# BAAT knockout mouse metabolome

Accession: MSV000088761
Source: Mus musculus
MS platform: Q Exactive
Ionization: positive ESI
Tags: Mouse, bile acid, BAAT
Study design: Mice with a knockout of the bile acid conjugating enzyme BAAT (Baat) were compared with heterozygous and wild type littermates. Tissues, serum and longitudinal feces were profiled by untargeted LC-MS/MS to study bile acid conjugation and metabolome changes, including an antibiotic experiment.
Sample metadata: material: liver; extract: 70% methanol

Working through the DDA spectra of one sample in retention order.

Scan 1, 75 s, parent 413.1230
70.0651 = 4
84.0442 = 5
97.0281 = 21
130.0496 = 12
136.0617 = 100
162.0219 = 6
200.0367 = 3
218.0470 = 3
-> C15H21N6O6S+; most likely C15H20N6O6S as [M+H]+. No structure assigned. Class: 5'-deoxyribonucleosides. Confidence 0.99.
Peak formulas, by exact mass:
162.0219 C5H8NO3S+
136.0617 C5H6N5+
130.0496 C5H8NO3+
97.0281 C5H5O2+
84.0442 C4H6NO+
70.0651 C4H8N+
Ranked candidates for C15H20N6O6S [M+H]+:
0.22 CC(=O)NC(CSCC1OC(n2cnc3c(N)ncnc32)C(O)C1O)C(=O)O (in silico)
0.78 something else

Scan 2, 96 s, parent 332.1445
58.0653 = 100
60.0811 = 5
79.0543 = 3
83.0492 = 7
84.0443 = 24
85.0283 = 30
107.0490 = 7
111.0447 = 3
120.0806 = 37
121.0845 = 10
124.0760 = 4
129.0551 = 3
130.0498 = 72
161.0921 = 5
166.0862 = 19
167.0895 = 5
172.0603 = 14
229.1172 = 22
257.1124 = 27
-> C13H22N3O7+; most likely C13H21N3O7 as [M+H]+. No structure assigned. Confidence 0.99.
Peak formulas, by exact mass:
257.1124 C11H17N2O5+
229.1172 C10H17N2O4+
172.0603 C7H10NO4+
166.0862 C9H12NO2+
161.0921 C6H13N2O3+
130.0498 C5H8NO3+
124.0760 C7H10NO+
107.0490 C7H7O+
85.0283 C4H5O2+
84.0443 C4H6NO+
83.0492 C5H7O+
60.0811 C3H10N+
58.0653 C3H8N+

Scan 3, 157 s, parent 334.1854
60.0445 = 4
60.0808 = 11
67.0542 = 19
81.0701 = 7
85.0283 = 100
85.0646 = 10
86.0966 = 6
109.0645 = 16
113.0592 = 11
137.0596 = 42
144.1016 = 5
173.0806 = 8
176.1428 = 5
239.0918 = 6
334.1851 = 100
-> The ion is C15H28NO7+. Confidence 0.98.
Peak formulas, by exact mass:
334.1851 C15H28NO7+ (precursor)
239.0918 C12H15O5+
176.1428 C12H18N+
173.0806 C8H13O4+
144.1016 C7H14NO2+
137.0596 C8H9O2+
113.0592 C6H9O2+
109.0645 C7H9O+
86.0966 C5H12N+
85.0646 C5H9O+
85.0283 C4H5O2+
81.0701 C6H9+
67.0542 C5H7+
60.0808 C3H10N+
60.0445 C2H6NO+

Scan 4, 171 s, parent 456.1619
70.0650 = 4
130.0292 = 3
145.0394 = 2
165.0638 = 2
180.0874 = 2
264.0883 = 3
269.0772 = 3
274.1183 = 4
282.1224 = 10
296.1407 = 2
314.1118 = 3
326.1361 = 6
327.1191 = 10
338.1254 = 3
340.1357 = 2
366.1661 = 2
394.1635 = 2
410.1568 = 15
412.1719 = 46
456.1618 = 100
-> The ion is C20H22N7O6+. Class: Pteridines and derivatives. Confidence 0.93.
Peak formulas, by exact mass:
456.1618 C20H22N7O6+ (precursor)
412.1719 C19H22N7O4+
410.1568 C19H20N7O4+
366.1661 C18H20N7O2+
338.1254 C17H16N5O3+
327.1191 C15H15N6O3+
326.1361 C15H16N7O2+
274.1183 C14H16N3O3+
264.0883 C14H10N5O+
70.0650 C4H8N+
Ranked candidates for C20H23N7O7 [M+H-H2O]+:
0.30 Folinic acid, Nc1nc(=O)c2c([nH]1)NCC(CNc1ccc(C(=O)NC(CCC(=O)O)C(=O)O)cc1)N2C=O
0.70 something else

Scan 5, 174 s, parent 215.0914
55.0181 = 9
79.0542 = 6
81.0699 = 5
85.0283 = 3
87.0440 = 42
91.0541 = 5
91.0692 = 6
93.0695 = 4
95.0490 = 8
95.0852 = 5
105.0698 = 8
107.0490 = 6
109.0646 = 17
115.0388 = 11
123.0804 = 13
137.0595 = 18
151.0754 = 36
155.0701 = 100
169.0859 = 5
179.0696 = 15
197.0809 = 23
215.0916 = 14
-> The ion is C10H15O5+. Confidence 1.00.
Peak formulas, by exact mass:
215.0916 C10H15O5+ (precursor)
197.0809 C10H13O4+
179.0696 C10H11O3+
169.0859 C9H13O3+
155.0701 C8H11O3+
151.0754 C9H11O2+
137.0595 C8H9O2+
123.0804 C8H11O+
115.0388 C5H7O3+
109.0646 C7H9O+
107.0490 C7H7O+
105.0698 C8H9+
95.0852 C7H11+
95.0490 C6H7O+
93.0695 C7H9+
91.0541 C7H7+
87.0440 C4H7O2+
81.0699 C6H9+
79.0542 C6H7+
55.0181 C3H3O+

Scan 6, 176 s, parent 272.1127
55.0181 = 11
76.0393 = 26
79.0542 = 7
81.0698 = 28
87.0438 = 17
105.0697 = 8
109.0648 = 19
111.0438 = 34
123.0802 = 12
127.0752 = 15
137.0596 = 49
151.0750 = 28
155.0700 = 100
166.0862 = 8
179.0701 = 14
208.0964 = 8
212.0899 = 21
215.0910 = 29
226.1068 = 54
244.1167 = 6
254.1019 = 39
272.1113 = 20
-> The ion is C12H18NO6+. Class: Carboxylic acids and derivatives. Confidence 0.99.
Peak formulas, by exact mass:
272.1113 C12H18NO6+ (precursor)
254.1019 C12H16NO5+
226.1068 C11H16NO4+
215.0910 C10H15O5+
208.0964 C11H14NO3+
179.0701 C10H11O3+
166.0862 C9H12NO2+
155.0700 C8H11O3+
151.0750 C9H11O2+
137.0596 C8H9O2+
127.0752 C7H11O2+
123.0802 C8H11O+
111.0438 C6H7O2+
109.0648 C7H9O+
105.0697 C8H9+
87.0438 C4H7O2+
81.0698 C6H9+
79.0542 C6H7+
76.0393 C2H6NO2+
55.0181 C3H3O+
Ranked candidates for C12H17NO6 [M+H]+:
0.11 O=C(O)CNC(=O)CC1CCC2(CCCC(=O)O2)O1 (in silico)
0.89 something else

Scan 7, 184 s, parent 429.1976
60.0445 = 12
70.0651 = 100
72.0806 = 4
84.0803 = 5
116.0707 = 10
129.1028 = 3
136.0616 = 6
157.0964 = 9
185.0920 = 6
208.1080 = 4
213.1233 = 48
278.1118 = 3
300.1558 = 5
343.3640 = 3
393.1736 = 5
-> C18H29N4O8+; most likely C18H28N4O8 as [M+H]+. No structure assigned. Confidence 0.94.
Peak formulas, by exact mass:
300.1558 C13H22N3O5+
213.1233 C10H17N2O3+
185.0920 C8H13N2O3+
157.0964 C7H13N2O2+
116.0707 C5H10NO2+
84.0803 C5H10N+
72.0806 C4H10N+
70.0651 C4H8N+
60.0445 C2H6NO+
Ranked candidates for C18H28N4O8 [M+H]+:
0.15 CC(O)C(N)C(=O)NC(CC(=O)O)C(=O)N1CCCC1C(=O)N1CCCC1C(=O)O (in silico)
0.04 CC(O)C(NC(=O)C(N)CC(=O)O)C(=O)N1CCCC1C(=O)N1CCCC1C(=O)O (in silico)
0.81 something else

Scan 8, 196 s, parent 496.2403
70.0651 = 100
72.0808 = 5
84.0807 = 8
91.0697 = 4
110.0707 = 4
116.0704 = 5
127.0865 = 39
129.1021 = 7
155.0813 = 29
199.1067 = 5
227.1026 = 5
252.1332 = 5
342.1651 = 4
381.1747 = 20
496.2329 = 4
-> C22H34N5O8+; most likely C22H33N5O8 as [M+H]+. No structure assigned. Class: Polypeptides. Confidence 0.96.
Peak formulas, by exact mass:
342.1651 C15H24N3O6+
252.1332 C12H18N3O3+
227.1026 C10H15N2O4+
199.1067 C9H15N2O3+
155.0813 C7H11N2O2+
127.0865 C6H11N2O+
116.0704 C5H10NO2+
84.0807 C5H10N+
72.0808 C4H10N+
70.0651 C4H8N+
Ranked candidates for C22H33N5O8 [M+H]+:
0.20 NCC(=O)N1CCCC1C(=O)N1CCCC1C(=O)NC(CCC(=O)O)C(=O)N1CCCC1C(=O)O (in silico)
0.80 something else

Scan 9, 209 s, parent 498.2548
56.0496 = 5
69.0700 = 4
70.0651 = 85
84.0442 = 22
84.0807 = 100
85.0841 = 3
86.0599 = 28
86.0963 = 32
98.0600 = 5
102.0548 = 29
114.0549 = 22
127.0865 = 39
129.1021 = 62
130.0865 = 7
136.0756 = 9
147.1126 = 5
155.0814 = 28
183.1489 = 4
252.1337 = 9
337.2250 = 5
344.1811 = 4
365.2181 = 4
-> C22H36N5O8+; most likely C22H35N5O8 as [M+H]+. No structure assigned. Confidence 0.94.
Peak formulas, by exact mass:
252.1337 C12H18N3O3+
155.0814 C7H11N2O2+
147.1126 C6H15N2O2+
130.0865 C6H12NO2+
127.0865 C6H11N2O+
114.0549 C5H8NO2+
102.0548 C4H8NO2+
98.0600 C5H8NO+
86.0963 C5H12N+
86.0599 C4H8NO+
84.0807 C5H10N+
84.0442 C4H6NO+
70.0651 C4H8N+
56.0496 C3H6N+
Ranked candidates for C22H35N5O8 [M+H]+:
0.21 CCC(C)C(NC(=O)C1CCCN1C(=O)C1CCCN1C(=O)CN)C(=O)NC(CC(=O)O)C(=O)O (in silico)
0.79 something else

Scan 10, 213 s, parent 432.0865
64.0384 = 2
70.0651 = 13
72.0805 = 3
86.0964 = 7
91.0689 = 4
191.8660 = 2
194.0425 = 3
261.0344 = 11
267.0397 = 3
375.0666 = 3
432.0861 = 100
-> C14H23N3NaO7S2+; most likely C14H23N3O7S2 as [M+Na]+. No structure assigned. This ion alone may not settle the call. Confidence 0.92.
Peak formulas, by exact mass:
432.0861 C14H23N3NaO7S2+ (precursor)
267.0397 C9H12N2NaO4S+
261.0344 C7H14N2NaO3S2+
194.0425 C7H9NNaO4+
86.0964 C5H12N+
72.0805 C4H10N+
70.0651 C4H8N+
64.0384 CH6NO2+

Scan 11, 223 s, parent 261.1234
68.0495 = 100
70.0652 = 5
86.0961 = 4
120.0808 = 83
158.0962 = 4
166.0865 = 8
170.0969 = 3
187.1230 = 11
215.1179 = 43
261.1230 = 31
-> C14H17N2O3+; most likely C14H16N2O3 as [M+H]+. No structure assigned. Confidence 0.98.
Peak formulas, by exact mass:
261.1230 C14H17N2O3+ (precursor)
215.1179 C13H15N2O+
187.1230 C12H15N2+
166.0865 C9H12NO2+
86.0961 C5H12N+
70.0652 C4H8N+
68.0495 C4H6N+
Ranked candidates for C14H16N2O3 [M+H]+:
0.16 cyclo(-L-Phe-D-6-Hyp), O=C1C(Cc2ccccc2)N=C(O)C2(O)CCCN12
0.06 cyclo(Phe-4-Hyp), O=C1C(Cc2ccccc2)N=C(O)C2CC(O)CN12
0.05 O=C(O)C(Cc1ccccc1)NC(=O)C1CC=CN1 (in silico)
0.05 3S-hydroxylcyclo(S-Pro-S-Phe), O=C1NC(Cc2ccccc2)C(=O)N2C(O)CCC12
0.68 something else

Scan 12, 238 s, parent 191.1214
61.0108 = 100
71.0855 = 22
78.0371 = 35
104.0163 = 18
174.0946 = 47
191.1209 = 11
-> C8H19N2OS+; most likely C8H18N2OS as [M+H]+. No structure assigned. Confidence 0.79.
Peak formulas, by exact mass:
191.1209 C8H19N2OS+ (precursor)
174.0946 C8H16NOS+
104.0163 C3H6NOS+
78.0371 C2H8NS+
71.0855 C5H11+
61.0108 C2H5S+

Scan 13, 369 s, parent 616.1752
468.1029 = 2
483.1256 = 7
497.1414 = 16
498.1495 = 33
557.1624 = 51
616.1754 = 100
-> Not annotated.

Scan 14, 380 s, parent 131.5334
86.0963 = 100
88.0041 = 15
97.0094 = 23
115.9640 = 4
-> Unknown.

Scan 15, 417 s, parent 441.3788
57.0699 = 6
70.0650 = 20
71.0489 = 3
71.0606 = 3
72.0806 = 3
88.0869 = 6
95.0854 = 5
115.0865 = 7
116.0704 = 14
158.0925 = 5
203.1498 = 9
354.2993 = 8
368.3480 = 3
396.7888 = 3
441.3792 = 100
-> C24H49N4O3+; most likely C24H48N4O3 as [M+H]+. No structure assigned. Class: Carboxylic acids and derivatives. Confidence 0.98.
Peak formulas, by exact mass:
441.3792 C24H49N4O3+ (precursor)
354.2993 C21H40NO3+
203.1498 C8H19N4O2+
158.0925 C6H12N3O2+
116.0704 C5H10NO2+
115.0865 C5H11N2O+
95.0854 C7H11+
88.0869 C3H10N3+
72.0806 C4H10N+
71.0606 C3H7N2+
71.0489 C4H7O+
70.0650 C4H8N+
57.0699 C4H9+
Ranked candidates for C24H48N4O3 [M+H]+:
0.17 CCCCCCCCCCCCCCCC(=O)NC(CCCN=C(N)N(C)C)C(=O)O (in silico)
0.83 something else

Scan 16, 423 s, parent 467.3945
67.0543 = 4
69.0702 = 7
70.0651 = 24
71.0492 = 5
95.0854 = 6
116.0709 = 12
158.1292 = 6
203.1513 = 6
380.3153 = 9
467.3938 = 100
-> C26H51N4O3+; most likely C26H50N4O3 as [M+H]+. No structure assigned. Confidence 0.93.
Peak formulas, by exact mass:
467.3938 C26H51N4O3+ (precursor)
380.3153 C23H42NO3+
158.1292 C7H16N3O+
116.0709 C5H10NO2+
95.0854 C7H11+
71.0492 C4H7O+
70.0651 C4H8N+
69.0702 C5H9+
67.0543 C5H7+

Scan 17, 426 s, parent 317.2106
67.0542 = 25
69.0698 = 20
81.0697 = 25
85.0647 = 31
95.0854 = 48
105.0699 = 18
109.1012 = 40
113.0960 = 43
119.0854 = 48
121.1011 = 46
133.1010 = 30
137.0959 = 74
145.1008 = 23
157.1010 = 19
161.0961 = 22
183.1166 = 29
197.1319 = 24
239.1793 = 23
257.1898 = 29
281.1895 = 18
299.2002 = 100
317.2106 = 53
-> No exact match. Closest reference: FA 20:4;O ([M+H-H2O]+ 303.2319), shifted by +13.9793 (+O -H2). That gives C20H29O3+. Treat the relationship as a lead only.
Peak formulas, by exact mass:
317.2106 C20H29O3+ (precursor)
299.2002 C20H27O2+
281.1895 C20H25O+
257.1898 C18H25O+
197.1319 C15H17+
183.1166 C14H15+
161.0961 C11H13O+
157.1010 C12H13+
145.1008 C11H13+
137.0959 C9H13O+
133.1010 C10H13+
121.1011 C9H13+
119.0854 C9H11+
109.1012 C8H13+
105.0699 C8H9+
95.0854 C7H11+
81.0697 C6H9+
69.0698 C5H9+
67.0542 C5H7+

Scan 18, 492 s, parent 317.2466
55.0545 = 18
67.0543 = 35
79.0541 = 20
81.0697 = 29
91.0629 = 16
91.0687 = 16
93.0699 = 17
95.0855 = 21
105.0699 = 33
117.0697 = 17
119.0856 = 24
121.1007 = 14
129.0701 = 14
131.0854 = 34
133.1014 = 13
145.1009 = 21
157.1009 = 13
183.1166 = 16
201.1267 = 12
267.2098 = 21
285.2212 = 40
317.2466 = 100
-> The ion is C21H33O2+. Confidence 1.00.
Peak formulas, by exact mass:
317.2466 C21H33O2+ (precursor)
285.2212 C20H29O+
267.2098 C20H27+
201.1267 C14H17O+
157.1009 C12H13+
145.1009 C11H13+
133.1014 C10H13+
131.0854 C10H11+
129.0701 C10H9+
121.1007 C9H13+
119.0856 C9H11+
117.0697 C9H9+
105.0699 C8H9+
95.0855 C7H11+
93.0699 C7H9+
81.0697 C6H9+
79.0541 C6H7+
67.0543 C5H7+
55.0545 C4H7+

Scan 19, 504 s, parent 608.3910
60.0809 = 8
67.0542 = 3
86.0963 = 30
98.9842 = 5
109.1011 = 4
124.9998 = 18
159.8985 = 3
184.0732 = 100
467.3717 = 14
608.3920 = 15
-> The ion is C30H59NO9P+. Confidence 0.98.
Peak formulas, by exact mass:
608.3920 C30H59NO9P+ (precursor)
467.3717 C28H51O5+
184.0732 C5H15NO4P+
124.9998 C2H6O4P+
98.9842 H4O4P+
86.0963 C5H12N+
60.0809 C3H10N+
